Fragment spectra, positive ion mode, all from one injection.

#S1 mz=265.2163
LARGE: m/z 67.055 [C5H7+ loss of C12H22O2],81.070 [C6H9+ loss of C11H20O2],95.086 [C7H11+ loss of C10H18O2],109.102 [C8H13+ loss of C9H16O2]
MEDIUM: m/z 69.071 [C5H9+ loss of C12H20O2],93.070 [C7H9+ loss of C10H20O2],107.086 [C8H11+ loss of C9H18O2],121.101,123.117 [C9H15+ loss of C8H14O2],135.117 [C10H15+ loss of C7H14O2]
SMALL: m/z 55.055 [C4H7+],79.055 [C6H7+ loss of C11H22O2],83.086 [C6H11+ loss of C11H18O2],119.086 [C9H11+ loss of C8H18O2],131.086 [C10H11+ loss of C7H18O2],137.132 [C10H17+ loss of C7H12O2],149.133 [C11H17+ loss of C6H12O2],173.133
Result: [M+H-H2O]+ of FA 17:2;O, C17H30O3; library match, given at the level the spectrum supports. (fatty acid). Elutes at 318 s.

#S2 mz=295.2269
LARGE: m/z 55.055 [C4H7+],67.055 [C5H7+],69.070 [C5H9+],71.086 [C5H11+],79.055 [C6H7+],81.070 [C6H9+],83.086 [C6H11+],93.070 [C7H9+],95.086 [C7H11+],107.086 [C8H11+ loss of C10H20O3],109.101 [C8H13+ loss of C10H18O3],111.081,119.086 [C9H11+ loss of C9H20O3],121.101,133.101 [C10H13+ loss of C8H18O3],135.117 [C10H15+ loss of C8H16O3],137.096 [C9H13O+ loss of C9H18O2],151.112 [C10H15O+ loss of C8H16O2]
Result: Lipid FA 18:3;O (C18H30O3, [M+H]+), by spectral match. Class: fatty acid. Elutes at 315 s.

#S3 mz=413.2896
LARGE: m/z 67.055 [C5H7+],79.055 [C6H7+],81.070 [C6H9+],93.070 [C7H9+],95.086 [C7H11+],107.086 [C8H11+],109.101 [C8H13+],121.101
MEDIUM: m/z 69.071 [C5H9+],83.086 [C6H11+],91.055 [C7H7+],131.085 [C10H11+],133.101 [C10H13+],135.117 [C10H15+],145.101 [C11H13+],149.132,159.117 [C12H15+],173.132 [C13H17+]
Result: C23H40O6, [M+H]+: 2-[(E)-11-hydroxy-6-(hydroxymethyl)-2,4,8,10-tetramethyldodec-2-enylidene]-4-methylpentanedioic acid or an isomer (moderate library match). CC(=CC(C)CC(CO)CC(C)CC(C)C(C)O)C=C(CC(C)C(=O)O)C(=O)O Branching and double-bond position are not determined by this spectrum. Class: Lipids and lipid-like molecules > Prenol lipids. Elutes at 315 s.

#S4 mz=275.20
LARGE: m/z 81.070 [C6H9+ loss of C12H18O2],91.055 [C7H7+ loss of C11H20O2],105.070 [C8H9+ loss of C10H18O2],119.086 [C9H11+ loss of C9H16O2],133.101 [C10H13+ loss of C8H14O2],147.117 [C11H15+ loss of C7H12O2],275.201 [C18H27O2+ precursor]
MEDIUM: m/z 55.055 [C4H7+],69.071 [C5H9+],79.055 [C6H7+ loss of C12H20O2],93.070 [C7H9+ loss of C11H18O2],95.086 [C7H11+ loss of C11H16O2],107.086 [C8H11+ loss of C10H16O2],109.101 [C8H13+ loss of C10H14O2],121.102,131.086 [C10H11+ loss of C8H16O2],145.101 [C11H13+ loss of C7H14O2],159.117 [C12H15+ loss of C6H12O2]
Result: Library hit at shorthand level: FA 18:4;O | C18H28O3 | [M+H-H2O]+. (fatty acid). Elutes at 320 s.

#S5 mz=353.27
LARGE: m/z 67.055 [C5H7+],81.070 [C6H9+],93.070 [C7H9+],95.086 [C7H11+],107.086 [C8H11+],109.101 [C8H13+],121.101,135.117 [C10H15+]
MEDIUM: m/z 79.055 [C6H7+],119.086 [C9H11+],131.086 [C10H11+],133.101 [C10H13+],145.101 [C11H13+],149.133 [C11H17+],159.117 [C12H15+ loss of C9H22O4],163.148 [C12H19+ loss of C9H18O4],173.132 [C13H17+ loss of C8H20O4],261.221 [C18H29O+ loss of C3H8O3]
Result: MG 18:3, C21H36O4, [M+H]+ (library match). (monoacylglycerol). Elutes at 317 s.

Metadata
Organism: Euphorbiaceae
Instrument: Q-Exactive Plus
Preparation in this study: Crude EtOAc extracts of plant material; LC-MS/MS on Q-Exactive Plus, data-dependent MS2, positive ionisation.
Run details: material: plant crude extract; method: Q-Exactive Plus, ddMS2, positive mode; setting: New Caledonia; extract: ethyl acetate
Project: New Caledonian Euphorbiaceae part2
